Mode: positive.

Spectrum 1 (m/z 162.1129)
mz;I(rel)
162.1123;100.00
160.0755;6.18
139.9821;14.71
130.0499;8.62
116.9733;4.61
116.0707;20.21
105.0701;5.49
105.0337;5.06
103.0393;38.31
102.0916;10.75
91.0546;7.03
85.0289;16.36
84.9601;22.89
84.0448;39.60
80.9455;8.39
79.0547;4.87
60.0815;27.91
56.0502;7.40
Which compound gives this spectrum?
The ion is C7H16NO3+. RT 69 s.
Annotated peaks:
  56.0502 C3H6N+
  60.0815 C3H10N+
  79.0547 C6H7+ (CH9NO3 lost)
  84.0448 C4H6NO+ (C3H10O2 lost)
  85.0289 C4H5O2+ (C3H11NO lost)
  91.0546 C7H7+ (H9NO3 lost)
  102.0916 C5H12NO+ (C2H4O2 lost)
  103.0393 C4H7O3+ (C3H9N lost)
  116.0707 C5H10NO2+ (C2H6O lost)
  162.1123 precursor

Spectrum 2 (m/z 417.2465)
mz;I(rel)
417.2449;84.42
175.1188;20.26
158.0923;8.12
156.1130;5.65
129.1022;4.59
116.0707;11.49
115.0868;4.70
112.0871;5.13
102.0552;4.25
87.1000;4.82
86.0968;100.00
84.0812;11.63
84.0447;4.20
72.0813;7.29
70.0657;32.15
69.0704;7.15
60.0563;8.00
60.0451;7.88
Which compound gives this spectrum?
C17H33N6O6+; most likely C17H32N6O6 as [M+H]+. No structure assigned. Likely class: Polypeptides. RT 69 s.
Annotated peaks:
  60.0451 C2H6NO+
  69.0704 C5H9+
  70.0657 C4H8N+
  72.0813 C4H10N+
  84.0447 C4H6NO+
  84.0812 C5H10N+
  86.0968 C5H12N+
  102.0552 C4H8NO2+
  112.0871 C5H10N3+
  115.0868 C5H11N2O+
  116.0707 C5H10NO2+
  129.1022 C6H13N2O+
  156.1130 C7H14N3O+
  158.0923 C6H12N3O2+
  175.1188 C6H15N4O2+
  417.2449 precursor

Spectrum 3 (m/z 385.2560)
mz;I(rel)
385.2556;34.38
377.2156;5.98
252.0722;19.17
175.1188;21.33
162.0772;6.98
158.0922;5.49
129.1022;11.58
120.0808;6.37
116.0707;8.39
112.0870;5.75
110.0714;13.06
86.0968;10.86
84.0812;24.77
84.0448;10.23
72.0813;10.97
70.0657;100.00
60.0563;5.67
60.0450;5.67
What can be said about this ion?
Level 3: C17H32N6O4 | [M+H]+ | CCC(C)C(N)C(=O)N1CCCC1C(=O)NC(CCCN=C(N)N)C(=O)O or isomer. RT 39 s.
Annotated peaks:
  70.0657 C4H8N+
  72.0813 C4H10N+
  84.0448 C4H6NO+
  84.0812 C5H10N+
  86.0968 C5H12N+
  110.0714 C5H8N3+
  112.0870 C5H10N3+
  116.0707 C5H10NO2+
  158.0922 C6H12N3O2+
  175.1188 C6H15N4O2+
  385.2556 precursor

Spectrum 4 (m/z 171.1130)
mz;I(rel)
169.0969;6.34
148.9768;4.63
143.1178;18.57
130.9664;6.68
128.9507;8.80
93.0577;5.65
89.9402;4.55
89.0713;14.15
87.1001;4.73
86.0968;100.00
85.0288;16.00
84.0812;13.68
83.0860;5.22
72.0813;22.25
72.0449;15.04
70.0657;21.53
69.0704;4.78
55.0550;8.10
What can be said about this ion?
The ion is C8H15N2O2+. RT 41 s.
Annotated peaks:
  55.0550 C4H7+
  69.0704 C5H9+
  70.0657 C4H8N+
  72.0449 C3H6NO+ (C5H9NO lost)
  72.0813 C4H10N+ (C4H5NO2 lost)
  83.0860 C6H11+ (C2H4N2O2 lost)
  84.0812 C5H10N+ (C3H5NO2 lost)
  85.0288 C4H5O2+ (C4H10N2 lost)
  86.0968 C5H12N+ (C3H3NO2 lost)
  89.0713 C3H9N2O+ (C5H6O lost)
  143.1178 C7H15N2O+ (CO lost)
Structure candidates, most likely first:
  Gly-Ile, CCC(C)C(NC(=O)CN)C(=O)O as [M+H-H2O]+: 12%
  3-(2-methylpropyl)piperazine-2,5-dione, CC(C)CC1NC(=O)CNC1=O as [M+H]+: 8%
  2-methyl-5-propan-2-yl-2,5-dihydropyrazine-3,6-diol, CC1N=C(O)C(C(C)C)N=C1O as [M+H]+: 4%
  CCC(C)C1NC(=O)CNC1=O as [M+H]+: 4%
  other: 72%

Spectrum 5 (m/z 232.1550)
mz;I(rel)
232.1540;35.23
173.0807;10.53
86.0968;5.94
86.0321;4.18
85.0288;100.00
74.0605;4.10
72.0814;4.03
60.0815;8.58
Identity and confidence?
CAR 4:0, C11H21NO4, [M+H]+ (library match). Branching and the place of the chain on the backbone are not determined. Compound class: acylcarnitine. RT 50 s.
Annotated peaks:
  60.0815 C3H10N+
  85.0288 C4H5O2+
  173.0807 C8H13O4+ (C3H9N lost)
  232.1540 precursor

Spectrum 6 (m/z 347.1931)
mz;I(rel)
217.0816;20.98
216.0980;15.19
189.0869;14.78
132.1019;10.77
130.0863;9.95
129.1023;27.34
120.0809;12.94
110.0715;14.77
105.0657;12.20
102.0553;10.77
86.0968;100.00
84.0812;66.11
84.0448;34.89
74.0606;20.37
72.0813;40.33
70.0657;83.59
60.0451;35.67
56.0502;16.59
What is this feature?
C14H27N4O6+; most likely C14H26N4O6 as [M+H]+. No structure assigned. RT 65 s.
Annotated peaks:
  56.0502 C3H6N+
  60.0451 C2H6NO+
  70.0657 C4H8N+
  72.0813 C4H10N+
  74.0606 C3H8NO+
  84.0448 C4H6NO+
  84.0812 C5H10N+
  86.0968 C5H12N+
  102.0553 C4H8NO2+
  105.0657 C3H9N2O2+
  110.0715 C5H8N3+
  120.0809 C8H10N+
  129.1023 C6H13N2O+
  130.0863 C6H12NO2+
  132.1019 C6H14NO2+
  189.0869 C7H13N2O4+
  216.0980 C8H14N3O4+
  217.0816 C8H13N2O5+

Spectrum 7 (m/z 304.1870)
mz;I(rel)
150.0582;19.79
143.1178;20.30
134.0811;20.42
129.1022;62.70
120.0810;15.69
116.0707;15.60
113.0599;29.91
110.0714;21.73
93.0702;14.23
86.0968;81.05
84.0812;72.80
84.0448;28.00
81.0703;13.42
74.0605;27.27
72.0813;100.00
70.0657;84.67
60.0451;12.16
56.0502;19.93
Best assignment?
C13H26N3O5+; most likely C13H25N3O5 as [M+H]+. No structure assigned. RT 70 s.
Annotated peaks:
  56.0502 C3H6N+
  60.0451 C2H6NO+
  70.0657 C4H8N+
  72.0813 C4H10N+
  74.0605 C3H8NO+
  81.0703 C6H9+
  84.0448 C4H6NO+
  84.0812 C5H10N+
  86.0968 C5H12N+
  93.0702 C7H9+
  110.0714 C5H8N3+
  113.0599 C6H9O2+
  116.0707 C5H10NO2+
  120.0810 C8H10N+
  129.1022 C6H13N2O+
  134.0811 C5H12NO3+
  143.1178 C7H15N2O+

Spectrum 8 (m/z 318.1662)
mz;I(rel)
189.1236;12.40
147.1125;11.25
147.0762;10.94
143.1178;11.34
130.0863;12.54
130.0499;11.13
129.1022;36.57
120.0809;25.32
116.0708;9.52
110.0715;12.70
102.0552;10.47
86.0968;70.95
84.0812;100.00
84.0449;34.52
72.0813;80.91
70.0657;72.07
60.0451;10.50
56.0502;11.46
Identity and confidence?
C13H24N3O6+; most likely C13H23N3O6 as [M+H]+. No structure assigned. RT 36 s.
Annotated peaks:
  56.0502 C3H6N+
  60.0451 C2H6NO+
  70.0657 C4H8N+
  72.0813 C4H10N+
  84.0449 C4H6NO+
  84.0812 C5H10N+
  86.0968 C5H12N+
  102.0552 C4H8NO2+
  110.0715 C5H8N3+
  116.0708 C5H10NO2+
  120.0809 C8H10N+
  129.1022 C6H13N2O+
  130.0499 C5H8NO3+
  130.0863 C6H12NO2+
  143.1178 C7H15N2O+
  147.0762 C5H11N2O3+
  147.1125 C6H15N2O2+
  189.1236 C8H17N2O3+

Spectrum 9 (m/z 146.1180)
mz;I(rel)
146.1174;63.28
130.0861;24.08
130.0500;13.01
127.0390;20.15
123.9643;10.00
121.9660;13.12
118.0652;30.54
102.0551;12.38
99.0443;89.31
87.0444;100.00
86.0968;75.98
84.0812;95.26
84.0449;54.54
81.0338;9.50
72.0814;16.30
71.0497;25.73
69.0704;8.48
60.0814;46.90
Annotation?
The ion is C7H16NO2+. RT 71 s.
Annotated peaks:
  60.0814 C3H10N+ (C4H6O2 lost)
  69.0704 C5H9+ (C2H7NO2 lost)
  71.0497 C4H7O+ (C3H9NO lost)
  72.0814 C4H10N+ (C3H6O2 lost)
  84.0449 C4H6NO+ (C3H10O lost)
  84.0812 C5H10N+ (C2H6O2 lost)
  86.0968 C5H12N+ (C2H4O2 lost)
  87.0444 C4H7O2+ (C3H9N lost)
  102.0551 C4H8NO2+ (C3H8 lost)
  130.0861 C6H12NO2+ (CH4 lost)
  146.1174 precursor

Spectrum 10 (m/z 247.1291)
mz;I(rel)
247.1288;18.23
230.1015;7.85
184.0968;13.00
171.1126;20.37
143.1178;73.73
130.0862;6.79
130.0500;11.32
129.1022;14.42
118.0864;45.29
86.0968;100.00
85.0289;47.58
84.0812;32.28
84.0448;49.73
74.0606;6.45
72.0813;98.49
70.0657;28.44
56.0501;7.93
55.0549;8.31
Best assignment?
C10H19N2O5+; most likely C10H18N2O5 as [M+H]+. No structure assigned. Likely class: Carboxylic acids and derivatives. RT 36 s.
Annotated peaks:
  55.0549 C4H7+
  56.0501 C3H6N+
  70.0657 C4H8N+
  72.0813 C4H10N+
  74.0606 C3H8NO+
  84.0448 C4H6NO+
  84.0812 C5H10N+
  85.0289 C4H5O2+
  86.0968 C5H12N+
  118.0864 C5H12NO2+
  129.1022 C6H13N2O+
  130.0500 C5H8NO3+
  130.0862 C6H12NO2+
  143.1178 C7H15N2O+
  171.1126 C8H15N2O2+ (C2H4O3 lost)
  184.0968 C9H14NO3+ (CH5NO2 lost)
  247.1288 precursor
Structure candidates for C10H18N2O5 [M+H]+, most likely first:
  gamma-glutamylvaline, CC(C)C(NC(=O)CCC(N)C(=O)O)C(=O)O: 25%
  H-glu-val-oh, CC(C)C(NC(=O)C(N)CCC(=O)O)C(=O)O: 7%
  Asp-Ile, CCC(C)C(NC(=O)C(N)CC(=O)O)C(=O)O: 5%
  2-amino-5-[[(1S)-1-carboxybutyl]amino]-5-oxopentanoic acid, CCCC(NC(=O)CCC(N)C(=O)O)C(=O)O: 4%
  other: 59%

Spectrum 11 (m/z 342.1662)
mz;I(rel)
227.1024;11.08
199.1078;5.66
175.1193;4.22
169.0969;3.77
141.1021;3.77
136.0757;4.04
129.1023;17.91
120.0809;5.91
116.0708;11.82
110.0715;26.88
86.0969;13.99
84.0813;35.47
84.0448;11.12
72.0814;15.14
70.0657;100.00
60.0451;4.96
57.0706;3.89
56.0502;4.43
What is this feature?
C15H24N3O6+; most likely C15H23N3O6 as [M+H]+. No structure assigned. RT 45 s.
Annotated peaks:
  56.0502 C3H6N+
  60.0451 C2H6NO+
  70.0657 C4H8N+
  72.0814 C4H10N+
  84.0448 C4H6NO+
  84.0813 C5H10N+
  86.0969 C5H12N+
  110.0715 C5H8N3+
  116.0708 C5H10NO2+
  120.0809 C8H10N+
  129.1023 C6H13N2O+
  136.0757 C8H10NO+
  199.1078 C9H15N2O3+
  227.1024 C10H15N2O4+
Structure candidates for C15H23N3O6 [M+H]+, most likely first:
  Glu-Pro-Pro, NC(CCC(=O)O)C(=O)N1CCCC1C(=O)N1CCCC1C(=O)O: 7%
  Pro-Glu-Pro, O=C(O)CCC(NC(=O)C1CCCN1)C(=O)N1CCCC1C(=O)O: 6%
  other: 87%

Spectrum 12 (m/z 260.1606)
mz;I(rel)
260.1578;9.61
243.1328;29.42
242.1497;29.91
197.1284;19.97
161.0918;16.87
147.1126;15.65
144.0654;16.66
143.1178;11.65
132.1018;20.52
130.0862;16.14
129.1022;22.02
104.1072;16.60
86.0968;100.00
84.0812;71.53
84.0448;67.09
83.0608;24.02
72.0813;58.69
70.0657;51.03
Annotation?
C11H22N3O4+; most likely C11H21N3O4 as [M+H]+. No structure assigned. Likely class: Carboxylic acids and derivatives. RT 38 s.
Annotated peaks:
  70.0657 C4H8N+
  72.0813 C4H10N+
  83.0608 C4H7N2+
  84.0448 C4H6NO+
  84.0812 C5H10N+
  86.0968 C5H12N+
  104.1072 C5H14NO+
  129.1022 C6H13N2O+
  130.0862 C6H12NO2+
  132.1018 C6H14NO2+
  143.1178 C7H15N2O+
  144.0654 C6H10NO3+
  147.1126 C6H15N2O2+
  161.0918 C6H13N2O3+ (C5H9NO lost)
  197.1284 C10H17N2O2+ (CH5NO2 lost)
  242.1497 C11H20N3O3+ (H2O lost)
Structure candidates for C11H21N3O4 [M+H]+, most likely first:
  Gln-Ile, CCC(C)C(NC(=O)C(N)CCC(N)=O)C(=O)O: 32%
  Gln-Leu, CC(C)CC(NC(=O)C(N)CCC(N)=O)C(=O)O: 4%
  other: 64%

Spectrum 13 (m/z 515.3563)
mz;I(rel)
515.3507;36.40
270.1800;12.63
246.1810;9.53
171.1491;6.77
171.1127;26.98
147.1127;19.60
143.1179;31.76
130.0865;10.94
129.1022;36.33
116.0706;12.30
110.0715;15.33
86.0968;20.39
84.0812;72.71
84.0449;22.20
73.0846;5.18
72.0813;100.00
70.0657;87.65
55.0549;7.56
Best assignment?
The ion is C24H47N6O6+. Likely class: Polypeptides. RT 70 s.
Annotated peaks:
  55.0549 C4H7+
  70.0657 C4H8N+
  72.0813 C4H10N+
  84.0449 C4H6NO+
  84.0812 C5H10N+
  86.0968 C5H12N+
  110.0715 C5H8N3+
  116.0706 C5H10NO2+
  129.1022 C6H13N2O+
  130.0865 C6H12NO2+
  143.1179 C7H15N2O+
  147.1127 C6H15N2O2+
  171.1127 C8H15N2O2+
  171.1491 C9H19N2O+
  246.1810 C11H24N3O3+
  270.1800 C11H22N6O2+•
  515.3507 precursor

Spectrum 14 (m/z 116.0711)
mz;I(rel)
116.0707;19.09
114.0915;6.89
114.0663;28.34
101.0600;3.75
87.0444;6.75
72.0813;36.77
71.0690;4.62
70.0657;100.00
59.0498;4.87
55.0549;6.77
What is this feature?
The ion is C5H10NO2+. Likely class: Carboxylic acids and derivatives. May be an in-source fragment. RT 65 s.
Annotated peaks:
  55.0549 C4H7+ (CH3NO2 lost)
  59.0498 C3H7O+ (C2H3NO lost)
  70.0657 C4H8N+ (CH2O2 lost)
  72.0813 C4H10N+ (CO2 lost)
  87.0444 C4H7O2+ (CH3N lost)
  116.0707 precursor

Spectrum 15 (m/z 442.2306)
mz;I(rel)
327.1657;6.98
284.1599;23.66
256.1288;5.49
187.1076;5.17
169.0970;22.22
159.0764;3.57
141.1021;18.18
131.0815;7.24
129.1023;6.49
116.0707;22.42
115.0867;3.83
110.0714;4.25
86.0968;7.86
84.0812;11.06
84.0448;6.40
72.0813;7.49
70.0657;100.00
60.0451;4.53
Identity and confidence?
C19H32N5O7+; most likely C19H31N5O7 as [M+H]+. No structure assigned. Likely class: Polypeptides. RT 68 s.
Annotated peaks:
  60.0451 C2H6NO+
  70.0657 C4H8N+
  72.0813 C4H10N+
  84.0448 C4H6NO+
  84.0812 C5H10N+
  86.0968 C5H12N+
  110.0714 C5H8N3+
  116.0707 C5H10NO2+
  129.1023 C6H13N2O+
  131.0815 C5H11N2O2+
  141.1021 C7H13N2O+
  169.0970 C8H13N2O2+
  187.1076 C8H15N2O3+
  256.1288 C11H18N3O4+
  284.1599 C13H22N3O4+
  327.1657 C14H23N4O5+
Structure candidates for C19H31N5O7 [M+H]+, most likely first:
  CC(NC(=O)C1CCCN1C(=O)C(C)NC(=O)C(N)CO)C(=O)N1CCCC1C(=O)O (in silico): 18%
  other: 82%

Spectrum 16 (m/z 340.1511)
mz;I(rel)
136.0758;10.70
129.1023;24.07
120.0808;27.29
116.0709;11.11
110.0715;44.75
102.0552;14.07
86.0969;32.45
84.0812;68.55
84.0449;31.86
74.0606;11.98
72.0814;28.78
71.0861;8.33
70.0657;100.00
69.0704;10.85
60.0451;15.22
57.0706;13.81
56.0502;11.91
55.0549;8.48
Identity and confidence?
C15H22N3O6+; most likely C15H21N3O6 as [M+H]+. No structure assigned. RT 70 s.
Annotated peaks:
  55.0549 C4H7+
  56.0502 C3H6N+
  57.0706 C4H9+
  60.0451 C2H6NO+
  69.0704 C5H9+
  70.0657 C4H8N+
  71.0861 C5H11+
  72.0814 C4H10N+
  74.0606 C3H8NO+
  84.0449 C4H6NO+
  84.0812 C5H10N+
  86.0969 C5H12N+
  102.0552 C4H8NO2+
  110.0715 C5H8N3+
  116.0709 C5H10NO2+
  120.0808 C8H10N+
  129.1023 C6H13N2O+
  136.0758 C8H10NO+
Structure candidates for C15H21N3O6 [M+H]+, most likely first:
  Ser-Ser-Phe, NC(CO)C(=O)NC(CO)C(=O)NC(Cc1ccccc1)C(=O)O: 47%
  other: 53%

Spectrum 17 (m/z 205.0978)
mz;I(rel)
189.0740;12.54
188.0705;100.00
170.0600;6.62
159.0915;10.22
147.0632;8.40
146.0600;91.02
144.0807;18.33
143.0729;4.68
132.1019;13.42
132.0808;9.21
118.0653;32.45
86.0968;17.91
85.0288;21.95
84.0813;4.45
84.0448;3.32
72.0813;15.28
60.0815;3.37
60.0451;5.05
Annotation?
C11H12N2O2, [M+H]+: Tryptophan or an isomer (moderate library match). NC(Cc1c[nH]c2ccccc12)C(=O)O The spectrum does not separate it from O=C(O)CNCc1c[nH]c2ccccc12. Belongs to Organoheterocyclic compounds > Indoles and derivatives. RT 45 s.
Annotated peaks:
  118.0653 C8H8N+ (C3H5NO2 lost)
  132.0808 C9H10N+ (C2H3NO2 lost)
  144.0807 C10H10N+ (CH3NO2 lost)
  146.0600 C9H8NO+ (C2H5NO lost)
  159.0915 C10H11N2+ (CH2O2 lost)
  170.0600 C11H8NO+ (H2O + NH3 lost)
  188.0705 C11H10NO2+ (NH3 lost)

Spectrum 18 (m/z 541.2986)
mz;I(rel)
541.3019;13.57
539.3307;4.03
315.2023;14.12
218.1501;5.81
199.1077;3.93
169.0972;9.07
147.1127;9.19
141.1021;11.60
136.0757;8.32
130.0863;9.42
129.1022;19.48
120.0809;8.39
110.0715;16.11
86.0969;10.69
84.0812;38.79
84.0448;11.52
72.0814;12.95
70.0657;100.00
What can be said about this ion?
C24H41N6O8+; most likely C24H40N6O8 as [M+H]+. No structure assigned. Likely class: Polypeptides. RT 40 s.
Annotated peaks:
  70.0657 C4H8N+
  72.0814 C4H10N+
  84.0448 C4H6NO+
  84.0812 C5H10N+
  86.0969 C5H12N+
  110.0715 C5H8N3+
  120.0809 C8H10N+
  129.1022 C6H13N2O+
  130.0863 C6H12NO2+
  136.0757 C8H10NO+
  141.1021 C7H13N2O+
  147.1127 C6H15N2O2+
  169.0972 C8H13N2O2+
  218.1501 C9H20N3O3+
  315.2023 C14H27N4O4+
  541.3019 precursor
Structure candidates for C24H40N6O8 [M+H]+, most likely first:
  CC(NC(=O)C1CCCN1C(=O)C(CCC(=O)O)NC(=O)C1CCCN1)C(=O)NC(CCCCN)C(=O)O (in silico): 22%
  other: 78%

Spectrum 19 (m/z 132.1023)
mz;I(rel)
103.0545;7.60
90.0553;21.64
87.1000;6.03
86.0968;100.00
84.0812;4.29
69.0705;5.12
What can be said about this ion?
The ion is C6H14NO2+. Likely class: Carboxylic acids and derivatives. May be an in-source fragment. RT 43 s.
Annotated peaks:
  69.0705 C5H9+ (CH5NO2 lost)
  84.0812 C5H10N+ (CH4O2 lost)
  86.0968 C5H12N+ (CH2O2 lost)
  90.0553 C3H8NO2+ (C3H6 lost)

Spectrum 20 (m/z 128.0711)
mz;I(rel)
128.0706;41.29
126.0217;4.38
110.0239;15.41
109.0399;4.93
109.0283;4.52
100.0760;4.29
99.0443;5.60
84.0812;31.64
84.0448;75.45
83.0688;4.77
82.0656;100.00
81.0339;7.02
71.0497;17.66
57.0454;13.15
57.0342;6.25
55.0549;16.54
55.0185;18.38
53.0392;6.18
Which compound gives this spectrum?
The ion is C6H10NO2+. RT 57 s.
Annotated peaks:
  53.0392 C4H5+ (C2H5NO2 lost)
  55.0185 C3H3O+ (C3H7NO lost)
  55.0549 C4H7+ (C2H3NO2 lost)
  57.0342 C3H5O+ (C3H5NO lost)
  71.0497 C4H7O+ (C2H3NO lost)
  81.0339 C5H5O+ (CH5NO lost)
  82.0656 C5H8N+ (CH2O2 lost)
  84.0448 C4H6NO+ (C2H4O lost)
  84.0812 C5H10N+ (CO2 lost)
  99.0443 C5H7O2+ (CH3N lost)
  100.0760 C5H10NO+ (CO lost)
  128.0706 precursor

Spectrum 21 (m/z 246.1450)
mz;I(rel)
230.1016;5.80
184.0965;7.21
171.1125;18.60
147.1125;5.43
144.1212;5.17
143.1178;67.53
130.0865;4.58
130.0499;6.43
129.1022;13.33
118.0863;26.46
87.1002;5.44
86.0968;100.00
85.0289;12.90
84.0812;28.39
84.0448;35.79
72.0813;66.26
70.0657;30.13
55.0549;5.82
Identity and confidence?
C10H20N3O4+; most likely C10H19N3O4 as [M+H]+. No structure assigned. Likely class: Carboxylic acids and derivatives. RT 39 s.
Annotated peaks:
  55.0549 C4H7+
  70.0657 C4H8N+
  72.0813 C4H10N+
  84.0448 C4H6NO+
  84.0812 C5H10N+
  85.0289 C4H5O2+
  86.0968 C5H12N+
  118.0863 C5H12NO2+
  129.1022 C6H13N2O+
  130.0499 C5H8NO3+
  130.0865 C6H12NO2+
  143.1178 C7H15N2O+
  147.1125 C6H15N2O2+ (C4H5NO2 lost)
  171.1125 C8H15N2O2+ (C2H5NO2 lost)
  184.0965 C9H14NO3+ (CH6N2O lost)
Structure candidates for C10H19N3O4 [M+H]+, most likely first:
  Gly-Leu-Gly, CC(C)CC(NC(=O)CN)C(=O)NCC(=O)O: 10%
  Gly-Ile-Gly, CCC(C)C(NC(=O)CN)C(=O)NCC(=O)O: 6%
  other: 84%

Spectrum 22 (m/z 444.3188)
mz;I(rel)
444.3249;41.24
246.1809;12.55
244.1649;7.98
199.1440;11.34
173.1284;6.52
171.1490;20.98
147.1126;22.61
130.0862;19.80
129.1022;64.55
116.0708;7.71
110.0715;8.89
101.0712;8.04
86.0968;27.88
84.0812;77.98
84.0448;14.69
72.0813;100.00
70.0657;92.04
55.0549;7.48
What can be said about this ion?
C21H42N5O5+; most likely C21H41N5O5 as [M+H]+. No structure assigned. Likely class: Polypeptides. RT 42 s.
Annotated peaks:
  55.0549 C4H7+
  70.0657 C4H8N+
  72.0813 C4H10N+
  84.0448 C4H6NO+
  84.0812 C5H10N+
  86.0968 C5H12N+
  101.0712 C4H9N2O+
  110.0715 C5H8N3+
  116.0708 C5H10NO2+
  129.1022 C6H13N2O+
  130.0862 C6H12NO2+
  147.1126 C6H15N2O2+
  171.1490 C9H19N2O+
  173.1284 C8H17N2O2+
  199.1440 C10H19N2O2+
  244.1649 C11H22N3O3+
  246.1809 C11H24N3O3+
Structure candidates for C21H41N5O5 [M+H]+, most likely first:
  CC(C)C(N)C(=O)NC(C(=O)NC(C(=O)NC(CCCCN)C(=O)O)C(C)C)C(C)C (in silico): 16%
  other: 84%

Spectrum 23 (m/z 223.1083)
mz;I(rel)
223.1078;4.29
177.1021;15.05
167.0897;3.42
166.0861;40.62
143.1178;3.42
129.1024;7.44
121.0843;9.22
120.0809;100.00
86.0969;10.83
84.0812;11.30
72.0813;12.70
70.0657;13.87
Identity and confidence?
C11H14N2O3, [M+H]+: Glycyl-L-phenylalanine or an isomer (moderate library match). NCC(=O)NC(Cc1ccccc1)C(=O)O. Belongs to Organic acids and derivatives / Carboxylic acids and derivatives. RT 66 s.
Annotated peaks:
  70.0657 C4H8N+
  72.0813 C4H10N+
  84.0812 C5H10N+
  86.0969 C5H12N+
  120.0809 C8H10N+
  166.0861 C9H12NO2+ (C2H3NO lost)
  177.1021 C10H13N2O+ (CH2O2 lost)
  223.1078 precursor

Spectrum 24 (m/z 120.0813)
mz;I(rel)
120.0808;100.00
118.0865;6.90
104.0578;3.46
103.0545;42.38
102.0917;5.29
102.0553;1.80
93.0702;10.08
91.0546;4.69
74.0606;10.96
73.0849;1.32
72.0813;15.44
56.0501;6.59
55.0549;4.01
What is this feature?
The ion is C8H10N+. May be an in-source fragment. RT 46 s.
Annotated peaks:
  55.0549 C4H7+ (C4H3N lost)
  56.0501 C3H6N+ (C5H4 lost)
  91.0546 C7H7+ (CH3N lost)
  93.0702 C7H9+ (HCN lost)
  103.0545 C8H7+ (NH3 lost)
  120.0808 precursor

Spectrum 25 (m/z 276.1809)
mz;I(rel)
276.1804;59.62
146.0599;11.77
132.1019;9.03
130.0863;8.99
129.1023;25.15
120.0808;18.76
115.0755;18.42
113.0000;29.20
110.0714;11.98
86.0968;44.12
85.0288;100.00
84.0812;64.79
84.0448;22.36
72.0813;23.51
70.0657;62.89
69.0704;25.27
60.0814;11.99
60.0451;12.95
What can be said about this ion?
Level 3: CAR 6:0;O | C13H25NO5 | [M+H]+. The places of the oxygens and of any double bond are not determined. RT 44 s.
Annotated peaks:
  60.0451 C2H6NO+
  60.0814 C3H10N+
  69.0704 C5H9+
  70.0657 C4H8N+
  72.0813 C4H10N+
  84.0448 C4H6NO+
  84.0812 C5H10N+
  85.0288 C4H5O2+
  86.0968 C5H12N+
  115.0755 C6H11O2+
  120.0808 C8H10N+
  130.0863 C6H12NO2+
  132.1019 C6H14NO2+
  146.0599 C9H8NO+
  276.1804 precursor

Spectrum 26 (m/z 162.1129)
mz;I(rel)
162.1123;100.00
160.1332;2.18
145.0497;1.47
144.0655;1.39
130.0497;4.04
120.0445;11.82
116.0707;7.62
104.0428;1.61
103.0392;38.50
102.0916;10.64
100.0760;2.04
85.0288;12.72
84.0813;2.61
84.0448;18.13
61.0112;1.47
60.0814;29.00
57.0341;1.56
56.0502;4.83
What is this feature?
The ion is C7H16NO3+. RT 36 s.
Annotated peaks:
  56.0502 C3H6N+
  57.0341 C3H5O+
  60.0814 C3H10N+
  84.0448 C4H6NO+ (C3H10O2 lost)
  84.0813 C5H10N+ (C2H6O3 lost)
  85.0288 C4H5O2+ (C3H11NO lost)
  100.0760 C5H10NO+ (C2H6O2 lost)
  102.0916 C5H12NO+ (C2H4O2 lost)
  103.0392 C4H7O3+ (C3H9N lost)
  116.0707 C5H10NO2+ (C2H6O lost)
  162.1123 precursor

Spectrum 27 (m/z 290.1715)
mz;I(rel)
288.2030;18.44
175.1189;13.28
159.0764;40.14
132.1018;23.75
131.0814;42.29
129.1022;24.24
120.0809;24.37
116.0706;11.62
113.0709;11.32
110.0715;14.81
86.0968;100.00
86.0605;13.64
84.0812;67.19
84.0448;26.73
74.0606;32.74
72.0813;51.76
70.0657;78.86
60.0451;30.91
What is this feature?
Tentative composition C12H24N3O5+. RT 63 s.
Annotated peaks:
  60.0451 C2H6NO+
  70.0657 C4H8N+
  72.0813 C4H10N+
  74.0606 C3H8NO+
  84.0448 C4H6NO+
  84.0812 C5H10N+
  86.0605 C4H8NO+
  86.0968 C5H12N+
  110.0715 C5H8N3+
  113.0709 C5H9N2O+
  116.0706 C5H10NO2+
  120.0809 C8H10N+
  129.1022 C6H13N2O+
  131.0814 C5H11N2O2+
  132.1018 C6H14NO2+
  159.0764 C6H11N2O3+

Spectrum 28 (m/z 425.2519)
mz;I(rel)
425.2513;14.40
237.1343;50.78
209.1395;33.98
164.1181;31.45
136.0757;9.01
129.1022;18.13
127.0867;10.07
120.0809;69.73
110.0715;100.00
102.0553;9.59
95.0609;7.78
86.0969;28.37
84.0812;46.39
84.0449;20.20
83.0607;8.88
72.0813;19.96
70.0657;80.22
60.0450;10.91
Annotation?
C19H33N6O5+; most likely C19H32N6O5 as [M+H]+. No structure assigned. Likely class: Polypeptides. RT 59 s.
Annotated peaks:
  60.0450 C2H6NO+
  70.0657 C4H8N+
  72.0813 C4H10N+
  83.0607 C4H7N2+
  84.0449 C4H6NO+
  84.0812 C5H10N+
  86.0969 C5H12N+
  95.0609 C5H7N2+
  102.0553 C4H8NO2+
  110.0715 C5H8N3+
  120.0809 C8H10N+
  127.0867 C6H11N2O+
  129.1022 C6H13N2O+
  136.0757 C8H10NO+
  164.1181 C9H14N3+
  237.1343 C11H17N4O2+
  425.2513 precursor
Structure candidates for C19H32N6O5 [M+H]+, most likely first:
  CCC(C)C(NC(=O)C(NC(=O)C(N)Cc1cnc[nH]1)C(C)C)C(=O)NCC(=O)O (in silico): 12%
  CC(C)CC(NC(=O)C(NC(=O)C(N)Cc1cnc[nH]1)C(C)C)C(=O)NCC(=O)O (in silico): 7%
  other: 81%

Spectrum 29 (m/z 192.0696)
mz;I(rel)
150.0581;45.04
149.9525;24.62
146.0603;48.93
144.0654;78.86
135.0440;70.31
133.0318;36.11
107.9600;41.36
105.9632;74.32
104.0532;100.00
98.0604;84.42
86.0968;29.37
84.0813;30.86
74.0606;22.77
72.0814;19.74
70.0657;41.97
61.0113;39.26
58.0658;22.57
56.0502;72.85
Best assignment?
Best structure, with high confidence: N-acetyl-dl-methionine, CSCCC(NC(C)=O)C(=O)O (C7H13NO3S, [M+H]+). Likely class: Carboxylic acids and derivatives. RT 70 s.
Annotated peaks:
  56.0502 C3H6N+
  58.0658 C3H8N+
  61.0113 C2H5S+
  70.0657 C4H8N+
  72.0814 C4H10N+
  74.0606 C3H8NO+
  84.0813 C5H10N+
  86.0968 C5H12N+
  98.0604 C5H8NO+ (C2H6O2S lost)
  104.0532 C4H10NS+ (C3H4O3 lost)
  133.0318 C5H9O2S+ (C2H5NO lost)
  144.0654 C6H10NO3+ (CH4S lost)
  150.0581 C5H12NO2S+ (C2H2O lost)
Structure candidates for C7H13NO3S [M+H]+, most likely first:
  N-acetyl-dl-methionine, CSCCC(NC(C)=O)C(=O)O: 95%
  other: 5%

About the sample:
Source: Mus musculus
MS platform: Q Exactive Plus
Study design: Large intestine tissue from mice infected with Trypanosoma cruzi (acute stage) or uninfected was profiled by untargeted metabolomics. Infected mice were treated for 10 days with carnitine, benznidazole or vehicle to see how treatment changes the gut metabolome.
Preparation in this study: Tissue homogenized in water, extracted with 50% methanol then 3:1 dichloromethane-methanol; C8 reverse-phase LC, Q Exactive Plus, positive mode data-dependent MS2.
Time: 10 days of treatment
Health: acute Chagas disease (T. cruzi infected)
Intestine segment position: A
Material: large intestine tissue
Treatment: carnitine
Project: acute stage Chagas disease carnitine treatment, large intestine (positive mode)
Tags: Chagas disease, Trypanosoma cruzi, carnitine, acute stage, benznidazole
